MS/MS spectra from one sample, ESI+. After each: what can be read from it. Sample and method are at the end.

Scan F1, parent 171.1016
55.0546 : 360 = C4H7+ | 69.0701 : 487 = C5H9+ | 83.0857 : 1000 = C6H11+ (C3H4O3 lost) | 93.0700 : 216 = C7H9+ (C2H6O3 lost) | 95.0857 : 117 = C7H11+ (C2H4O3 lost) | 97.0650 : 127 = C6H9O+ (C3H6O2 lost) | 97.1013 : 193 = C7H13+ (C2H2O3 lost) | 98.1047 : 127 | 99.0442 : 124 = C5H7O2+ (C4H8O lost) | 107.0857 : 405 = C8H11+ (CH2O2 + H2O lost) | 108.0890 : 139 | 109.1014 : 127 = C8H13+ (CH2O3 lost) | 111.0806 : 243 = C7H11O+ (C2H4O2 lost) | 125.0963 : 599 = C8H13O+ (CH2O2 lost) | 125.1327 : 213 | 126.0996 : 182 | 135.0807 : 108 = C9H11O+ (2 H2O lost) | 135.1170 : 228 | 141.9707 : 112 | 153.0913 : 395 = C9H13O2+ (H2O lost) | 153.1277 : 244 | 171.1017 : 205 = precursor
Assignment: Composition C9H15O3+; not identified further. Estimated probability 1.00. Elutes at 11.1 min.

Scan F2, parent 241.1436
57.0702 : 168 = C4H9+ | 69.0700 : 225 = C5H9+ | 83.0856 : 211 = C6H11+ | 95.0857 : 158 = C7H11+ | 97.1013 : 269 = C7H13+ | 105.0335 : 169 = C7H5O+ | 107.0855 : 174 = C8H11+ | 111.0805 : 225 = C7H11O+ | 115.1231 : 278 | 121.1013 : 231 | 123.0805 : 170 = C8H11O+ | 123.1170 : 151 = C9H15+ | 125.0962 : 187 = C8H13O+ | 135.1169 : 251 = C10H15+ | 139.1120 : 207 = C9H15O+ | 163.1119 : 283 = C11H15O+ (C2H6O3 lost) | 177.1279 : 372 = C12H17O+ (CH2O2 + H2O lost) | 181.1223 : 244 = C11H17O2+ (C2H4O2 lost) | 205.1226 : 366 = C13H17O2+ (2 H2O lost) | 223.0967 : 155 | 223.1331 : 1000 = C13H19O3+ (H2O lost) | 241.1433 : 446 = precursor
Assignment: Likely formula C13H20O4 ([M+H]+, ion C13H21O4+). Estimated probability 0.84. Elutes at 10.7 min.

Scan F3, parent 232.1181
72.0809 : 636 = C4H10N+ | 86.0966 : 1000 = C5H12N+ | 88.0395 : 170 = C3H6NO2+ | 99.0805 : 236 = C6H11O+ | 100.0393 : 496 = C4H6NO2+ | 101.0235 : 690 = C4H5O3+ | 114.1279 : 851 = C7H16N+ | 117.1102 : 177 | 127.1119 : 202 = C8H15O+ | 132.1023 : 611 = C6H14NO2+ | 154.0864 : 606 = C8H12NO2+ (C2H6O3 lost) | 160.1333 : 498 = C8H18NO2+ (C2O3 lost) | 168.1021 : 406 = C9H14NO2+ (CH2O2 + H2O lost) | 172.0970 : 784 = C8H14NO3+ (C2H4O2 lost) | 179.1070 : 524 | 186.1129 : 657 = C9H16NO3+ (CH2O2 lost) | 196.1341 : 192 | 197.1175 : 477 | 200.0917 : 224 = C9H14NO4+ (CH4O lost) | 214.1075 : 574 = C10H16NO4+ (H2O lost) | 214.1435 : 299 | 218.9899 : 300
Assignment: Likely formula C10H17NO5 ([M+H]+, ion C10H18NO5+). Estimated probability 0.99. Elutes at 11.0 min.
Possible structures for C10H17NO5 [M+H]+ (probability): 2-(3-carboxypropanoylamino)-3-methylpentanoic acid, CCC(C)C(NC(=O)CCC(=O)O)C(=O)O 7%; N-succinyl-leucine, CC(C)CC(NC(=O)CCC(=O)O)C(=O)O 7%; other 86%

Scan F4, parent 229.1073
55.0546 : 125 = C4H7+ | 57.0702 : 173 = C4H9+ | 83.0855 : 184 = C6H11+ | 89.0597 : 151 = C4H9O2+ | 95.0856 : 270 = C7H11+ | 109.0650 : 143 = C7H9O+ | 109.1013 : 183 = C8H13+ | 115.1230 : 173 | 123.0806 : 448 = C8H11O+ | 137.0963 : 1000 = C9H13O+ (C2H4O4 lost) | 141.0912 : 293 = C8H13O2+ (C3H4O3 lost) | 147.0654 : 123 = C6H11O4+ (C5H6O lost) | 151.0757 : 228 = C9H11O2+ (C2H6O3 lost) | 153.0913 : 163 = C9H13O2+ (C2H4O3 lost) | 165.0913 : 307 = C10H13O2+ (CH2O2 + H2O lost) | 169.0861 : 130 = C9H13O3+ (C2H4O2 lost) | 175.0760 : 146 = C11H11O2+ (3 H2O lost) | 183.1019 : 188 = C10H15O3+ (CH2O2 lost) | 183.1382 : 153 | 193.0860 : 165 = C11H13O3+ (2 H2O lost) | 211.0968 : 300 = C11H15O4+ (H2O lost) | 229.1077 : 330 = precursor
Assignment: Composition C11H17O5+; not identified further. Estimated probability 1.00. Elutes at 11.2 min.

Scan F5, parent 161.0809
55.0546 : 134 = C4H7+ | 59.0495 : 103 = C3H7O+ | 69.0701 : 89 = C5H9+ (C2H4O4 lost) | 73.0649 : 97 = C4H9O+ (C3H4O3 lost) | 83.0492 : 138 = C5H7O+ (C2H6O3 lost) | 87.0442 : 380 = C4H7O2+ (C3H6O2 lost) | 91.0544 : 83 | 97.0649 : 82 = C6H9O+ (CH2O2 + H2O lost) | 101.0599 : 775 = C5H9O2+ (C2H4O2 lost) | 105.0701 : 135 | 111.0442 : 482 = C6H7O2+ (CH6O2 lost) | 115.0756 : 815 = C6H11O2+ (CH2O2 lost) | 117.0700 : 113 | 118.9544 : 65 | 119.0858 : 149 | 125.0964 : 50 | 129.0548 : 1000 = C6H9O3+ (CH4O lost) | 133.0650 : 705 | 133.1013 : 135 | 142.9782 : 46 | 143.0707 : 204 = C7H11O3+ (H2O lost) | 143.0858 : 177
Assignment: Likely formula C7H12O4 ([M+H]+, ion C7H13O4+). Estimated probability 0.91. Elutes at 10.7 min.
Possible structures for C7H12O4 [M+H]+ (probability): Methyl hexanedioate, COC(=O)CCCCC(=O)O 25%; pimelic acid, O=C(O)CCCCCC(=O)O 7%; other 68%

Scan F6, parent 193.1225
59.0495 : 335 = C3H7O+ | 93.0701 : 166 = C7H9+ | 105.0700 : 256 = C8H9+ (C4H8O2 lost) | 107.0856 : 63 = C8H11+ (C4H6O2 lost) | 109.0649 : 179 = C7H9O+ (C5H8O lost) | 119.0857 : 181 = C9H11+ (C3H6O2 lost) | 121.0649 : 329 = C8H9O+ (C4H8O lost) | 131.0857 : 147 = C10H11+ (C2H6O2 lost) | 133.0650 : 86 = C9H9O+ (C3H8O lost) | 133.1013 : 124 = C10H13+ (C2H4O2 lost) | 135.1170 : 182 = C10H15+ (C2H2O2 lost) | 145.1015 : 74 = C11H13+ (CH4O2 lost) | 147.0574 : 222 | 147.0807 : 105 = C10H11O+ (C2H6O lost) | 147.1170 : 557 = C11H15+ (CH2O2 lost) | 149.0600 : 124 = C9H9O2+ (C3H8 lost) | 157.1014 : 154 = C12H13+ (2 H2O lost) | 165.1276 : 64 = C11H17O+ (CO lost) | 175.0393 : 148 | 175.1120 : 1000 = C12H15O+ (H2O lost) | 175.1483 : 170 | 193.1225 : 949 = precursor
Assignment: Composition C12H17O2+; not identified further. Estimated probability 1.00. Elutes at 11.5 min.

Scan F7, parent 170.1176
67.0544 : 108 = C5H7+ | 79.0544 : 134 = C6H7+ (C3H9NO2 lost) | 83.0856 : 282 = C6H11+ (C3H5NO2 lost) | 93.0701 : 202 = C7H9+ (C2H7NO2 lost) | 94.0732 : 135 | 97.1013 : 331 = C7H13+ (C2H3NO2 lost) | 99.0443 : 194 = C5H7O2+ (C4H9N lost) | 107.0857 : 641 = C8H11+ (CH5NO2 lost) | 108.0890 : 488 | 109.1013 : 138 = C8H13+ (CH3NO2 lost) | 110.0682 : 168 | 110.1046 : 165 | 124.1124 : 345 = C8H14N+ (CH2O2 lost) | 124.1202 : 279 | 125.0963 : 663 = C8H13O+ (CH3NO lost) | 134.1047 : 249 | 135.0806 : 334 = C9H11O+ (H2O + NH3 lost) | 138.0553 : 133 | 142.1230 : 290 = C8H16NO+ (CO lost) | 152.1153 : 411 | 153.0912 : 674 = C9H13O2+ (NH3 lost) | 170.1179 : 1000 = precursor
Assignment: Composition C9H16NO2+; not identified further. Estimated probability 0.98. Elutes at 11.4 min.

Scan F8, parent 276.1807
70.0652 : 84 = C4H8N+ | 86.0963 : 49 = C5H12N+ | 88.0393 : 73 = C3H6NO2+ | 102.0551 : 111 = C4H8NO2+ | 166.1230 : 60 = C10H16NO+ | 182.1542 : 164 = C11H20NO+ (C2H6O4 lost) | 184.0758 : 42 | 184.1334 : 1000 = C10H18NO2+ (C3H8O3 lost) | 191.1066 : 96 = C12H15O2+ (CH11NO3 lost) | 198.1489 : 91 = C11H20NO2+ (C2H6O3 lost) | 208.1335 : 152 = C12H18NO2+ (CH8O3 lost) | 214.1801 : 94 = C12H24NO2+ (CH2O3 lost) | 216.1599 : 157 = C11H22NO3+ (C2H4O2 lost) | 223.1336 : 62 = C13H19O3+ (2 H2O + NH3 lost) | 226.1435 : 49 = C12H20NO3+ (CH6O2 lost) | 240.1596 : 222 = C13H22NO3+ (2 H2O lost) | 241.1068 : 45 | 244.1546 : 40 = C12H22NO4+ (CH4O lost) | 258.1699 : 80 = C13H24NO4+ (H2O lost) | 276.1805 : 822 = precursor
Assignment: Likely formula C13H25NO5 ([M+H]+, ion C13H26NO5+). Estimated probability 0.89. Elutes at 11.0 min.

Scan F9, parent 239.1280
91.0544 : 123 = C7H7+ | 91.0574 : 158 | 95.0856 : 122 = C7H11+ | 105.0337 : 142 = C7H5O+ | 105.0701 : 223 = C8H9+ | 107.0858 : 130 = C8H11+ | 109.1014 : 111 = C8H13+ | 119.0857 : 597 = C9H11+ | 123.0805 : 111 = C8H11O+ | 133.1014 : 712 = C10H13+ | 135.0805 : 124 = C9H11O+ | 137.0793 : 180 | 137.0962 : 236 = C9H13O+ | 161.0965 : 309 = C11H13O+ (C2H6O3 lost) | 163.0757 : 165 = C10H11O2+ (C3H8O2 lost) | 165.0909 : 105 = C10H13O2+ (C3H6O2 lost) | 177.0549 : 186 = C10H9O3+ (C3H10O lost) | 179.1069 : 1000 = C11H15O2+ (C2H4O2 lost) | 221.0838 : 118 | 221.1174 : 594 = C13H17O3+ (H2O lost) | 221.1540 : 126 | 239.1272 : 724 = precursor
Assignment: Composition C13H19O4+; not identified further. Estimated probability 0.99. Elutes at 10.8 min.

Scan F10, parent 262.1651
97.1013 : 79 = C7H13+ | 107.0857 : 105 = C8H11+ | 124.1123 : 47 = C8H14N+ | 125.0962 : 186 = C8H13O+ | 135.0806 : 113 = C9H11O+ | 142.1229 : 94 = C8H16NO+ | 153.0912 : 119 = C9H13O2+ | 170.1177 : 1000 = C9H16NO2+ (C3H8O3 lost) | 189.1123 : 115 = C9H17O4+ (C3H7NO lost) | 244.1546 : 385 = C12H22NO4+ (H2O lost) | 244.1697 : 136
Assignment: Composition C12H24NO5+; not identified further. Estimated probability 1.00. Elutes at 10.9 min.

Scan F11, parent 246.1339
86.0238 : 275 = C3H4NO2+ | 99.0809 : 42 = C6H11O+ | 102.0552 : 73 = C4H8NO2+ | 104.0344 : 44 = C3H6NO3+ | 115.0392 : 79 = C5H7O3+ | 123.0806 : 47 = C8H11O+ | 132.0293 : 1000 = C4H6NO4+ | 144.0655 : 56 = C6H10NO3+ | 153.0547 : 251 = C8H9O3+ (C3H11NO2 lost) | 172.1332 : 78 = C9H18NO2+ (C2H2O3 lost) | 186.0919 : 97 | 186.1492 : 44 | 197.1175 : 45 | 200.1284 : 246 = C10H18NO3+ (CH2O2 lost) | 211.0972 : 48 = C11H15O4+ (H2O + NH3 lost) | 211.1332 : 70 | 218.1181 : 65 | 228.1383 : 69 | 229.1074 : 46 = C11H17O5+ (NH3 lost) | 229.1443 : 43 | 246.1345 : 116 = precursor
Assignment: Likely formula C11H19NO5 ([M+H]+, ion C11H20NO5+). Estimated probability 0.94. Elutes at 10.8 min.

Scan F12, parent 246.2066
58.0654 : 22 = C3H8N+ | 72.0809 : 31 = C4H10N+ | 109.1013 : 41 = C8H13+ | 165.0913 : 19 | 183.1019 : 18 | 186.1493 : 20 = C10H20NO2+ (C3H8O lost) | 196.1699 : 147 = C12H22NO+ (CH6O2 lost) | 211.0969 : 53 | 228.1387 : 118 | 228.1961 : 451 = C13H26NO2+ (H2O lost) | 229.1073 : 60 | 246.2066 : 1000 = precursor
Assignment: Likely formula C13H27NO3 ([M+H]+, ion C13H28NO3+). Estimated probability 0.96. Elutes at 11.3 min.

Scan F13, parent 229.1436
55.0546 : 369 = C4H7+ | 57.0702 : 453 = C4H9+ | 71.0857 : 371 = C5H11+ | 83.0856 : 681 = C6H11+ | 89.0599 : 583 = C4H9O2+ | 95.0856 : 1000 = C7H11+ | 100.0757 : 371 | 101.0598 : 429 = C5H9O2+ | 109.1014 : 400 = C8H13+ | 115.0754 : 609 = C6H11O2+ | 115.1231 : 887 | 123.0806 : 874 = C8H11O+ | 129.0549 : 641 = C6H9O3+ | 137.0964 : 384 = C9H13O+ (C3H8O3 lost) | 141.0911 : 947 = C8H13O2+ (C4H8O2 lost) | 147.0653 : 552 = C6H11O4+ (C6H10 lost) | 151.0756 : 359 = C9H11O2+ (C3H10O2 lost) | 153.0910 : 560 = C9H13O2+ (C3H8O2 lost) | 165.0914 : 462 = C10H13O2+ (C2H8O2 lost) | 183.1382 : 532 = C11H19O2+ (CH2O2 lost) | 211.1332 : 483 = C12H19O3+ (H2O lost) | 229.1436 : 818 = precursor
Assignment: Composition C12H21O4+; not identified further. Estimated probability 0.99. Elutes at 11.0 min.

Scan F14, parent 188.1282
83.0856 : 112 = C6H11+ | 97.1013 : 129 = C7H13+ (C2H5NO3 lost) | 107.0856 : 161 = C8H11+ (CH7NO3 lost) | 111.0806 : 41 = C7H11O+ (C2H7NO2 lost) | 124.1122 : 56 = C8H14N+ (CH2O2 + H2O lost) | 125.0962 : 251 = C8H13O+ (CH5NO2 lost) | 135.0806 : 151 = C9H11O+ (2 H2O + NH3 lost) | 142.1228 : 194 = C8H16NO+ (CH2O2 lost) | 153.0912 : 222 = C9H13O2+ (H2O + NH3 lost) | 156.1382 : 46 | 170.1177 : 1000 = C9H16NO2+ (H2O lost) | 171.1017 : 111 = C9H15O3+ (NH3 lost)
Assignment: Likely formula C9H17NO3 ([M+H]+, ion C9H18NO3+). Likely class: Fatty Acyls. Estimated probability 0.97. Elutes at 11.0 min.
Possible structures for C9H17NO3 [M+H]+ (probability): 9-amino-9-oxononanoic acid, NC(=O)CCCCCCCC(=O)O 32%; 8-amino-7-oxononanoic acid, CC(N)C(=O)CCCCCC(=O)O 7%; 8-amino-2-methyl-8-oxooctanoic acid, CC(CCCCCC(N)=O)C(=O)O 5%; other 56%

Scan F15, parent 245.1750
57.0702 : 124 = C4H9+ | 71.0858 : 57 = C5H11+ | 83.0493 : 103 = C5H7O+ | 83.0856 : 56 = C6H11+ | 87.0441 : 297 = C4H7O2+ | 93.0699 : 63 = C7H9+ | 95.0493 : 684 = C6H7O+ | 99.0441 : 54 = C5H7O2+ | 99.0804 : 91 = C6H11O+ | 109.0648 : 199 = C7H9O+ | 115.0392 : 1000 = C5H7O3+ | 121.0648 : 67 = C8H9O+ | 127.0755 : 103 = C7H11O2+ | 133.0498 : 191 = C5H9O4+ | 141.0916 : 52 = C8H13O2+ | 148.0768 : 55 | 149.1311 : 47 | 153.0912 : 866 | 157.1013 : 59 = C12H13+ (CH12O4 lost) | 167.0708 : 60 | 171.1017 : 250 = C9H15O3+ (C4H10O lost) | 228.1025 : 64
Assignment: Likely formula C13H24O4 ([M+H]+, ion C13H25O4+). Estimated probability 0.99. Elutes at 11.1 min.
Possible structures for C13H24O4 [M+H]+ (probability): dibutyl pentanedioate, CCCCOC(=O)CCCC(=O)OCCCC 17%; bis(2-methylpropyl) pentanedioate, CC(C)COC(=O)CCCC(=O)OCC(C)C 5%; other 78%

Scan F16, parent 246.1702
86.0238 : 63 = C3H4NO2+ | 132.0293 : 297 = C4H6NO4+ | 151.1120 : 42 = C10H15O+ (C2H9NO3 lost) | 153.0551 : 43 | 154.1228 : 192 = C9H16NO+ (C3H8O3 lost) | 186.0918 : 43 | 186.1490 : 1000 = C10H20NO2+ (C2H4O2 lost) | 200.1281 : 55 = C10H18NO3+ (C2H6O lost) | 246.1705 : 572 = precursor
Assignment: Composition C12H24NO4+; not identified further. Estimated probability 1.00. Elutes at 10.9 min.

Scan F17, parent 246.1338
109.1014 : 72 = C8H13+ | 123.0806 : 65 = C8H11O+ | 125.0599 : 65 = C7H9O2+ | 132.0294 : 207 = C4H6NO4+ | 137.0964 : 135 = C9H13O+ | 153.0549 : 1000 = C8H9O3+ (C3H11NO2 lost) | 153.0911 : 200 = C9H13O2+ (C2H7NO3 lost) | 154.1229 : 87 = C9H16NO+ (C2H4O4 lost) | 165.0913 : 270 = C10H13O2+ (CH7NO3 lost) | 169.0861 : 96 = C9H13O3+ (C2H7NO2 lost) | 183.1021 : 110 = C10H15O3+ (CH5NO2 lost) | 186.0916 : 133 | 186.1494 : 232 | 193.1225 : 84 | 197.1181 : 63 | 211.0968 : 439 = C11H15O4+ (H2O + NH3 lost) | 211.1330 : 288 | 218.1180 : 66 | 228.1235 : 123 = C11H18NO4+ (H2O lost) | 229.1065 : 313 = C11H17O5+ (NH3 lost) | 229.1437 : 101 | 246.1332 : 124 = precursor
Assignment: Composition C11H20NO5+; not identified further. Estimated probability 0.99. Elutes at 11.1 min.

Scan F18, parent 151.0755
67.0545 : 81 = C5H7+ (C4H4O2 lost) | 79.0544 : 52 = C6H7+ (C3H4O2 lost) | 81.0700 : 182 = C6H9+ (C3H2O2 lost) | 89.0598 : 418 | 91.0544 : 143 = C7H7+ (C2H4O2 lost) | 93.0700 : 293 = C7H9+ (C2H2O2 lost) | 95.0492 : 92 = C6H7O+ (C3H4O lost) | 95.0857 : 234 = C7H11+ (C2O2 lost) | 105.0700 : 244 = C8H9+ (CH2O2 lost) | 107.0857 : 844 = C8H11+ (CO2 lost) | 109.0650 : 1000 = C7H9O+ (C2H2O lost) | 109.1013 : 279 | 123.0806 : 616 = C8H11O+ (CO lost) | 123.1170 : 198 | 133.0650 : 98 = C9H9O+ (H2O lost) | 133.1014 : 272 | 151.0756 : 330 = precursor
Assignment: Composition C9H11O2+; not identified further. Estimated probability 1.00. Elutes at 10.7 min.

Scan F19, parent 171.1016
55.0546 : 314 = C4H7+ | 69.0701 : 53 = C5H9+ | 83.0856 : 1000 = C6H11+ (C3H4O3 lost) | 107.0856 : 175 = C8H11+ (CH2O2 + H2O lost) | 125.0963 : 230 = C8H13O+ (CH2O2 lost) | 153.0912 : 49 = C9H13O2+ (H2O lost)
Assignment: Composition C9H15O3+; not identified further. Estimated probability 1.00. Elutes at 11.4 min.

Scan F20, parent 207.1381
99.0441 : 48 = C5H7O2+ | 105.0700 : 46 = C8H9+ | 107.0856 : 90 = C8H11+ | 109.0649 : 58 = C7H9O+ (C6H10O lost) | 119.0857 : 87 = C9H11+ (C4H8O2 lost) | 121.1013 : 83 | 123.0805 : 284 = C8H11O+ (C5H8O lost) | 133.0648 : 97 = C9H9O+ (C4H10O lost) | 135.0806 : 107 = C9H11O+ (C4H8O lost) | 145.1013 : 71 = C11H13+ (C2H6O2 lost) | 147.0806 : 87 = C10H11O+ (C3H8O lost) | 147.1169 : 115 = C11H15+ (C2H4O2 lost) | 149.0962 : 84 = C10H13O+ (C3H6O lost) | 151.0755 : 181 = C9H11O2+ (C4H8 lost) | 161.0961 : 45 = C11H13O+ (C2H6O lost) | 161.1326 : 112 = C12H17+ (CH2O2 lost) | 163.1118 : 257 = C11H15O+ (C2H4O lost) | 165.1276 : 87 = C11H17O+ (C2H2O lost) | 171.1169 : 78 = C13H15+ (2 H2O lost) | 189.1275 : 1000 = C13H17O+ (H2O lost) | 189.1637 : 54 | 207.1382 : 755 = precursor
Assignment: Composition C13H19O2+; not identified further. Estimated probability 1.00. Elutes at 11.2 min.

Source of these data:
Listed for the study as a whole: Synechococcus, environmental samples
Acquired on: Q Exactive HF
Preparation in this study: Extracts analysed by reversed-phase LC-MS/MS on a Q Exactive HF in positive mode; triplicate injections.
Run details: material: algae extract; method: positive mode LC-MS/MS, Q Exactive HF
Title: DOM Interlab-LCMS 2021 - Lab24
Keywords: InterLab Study, DOM
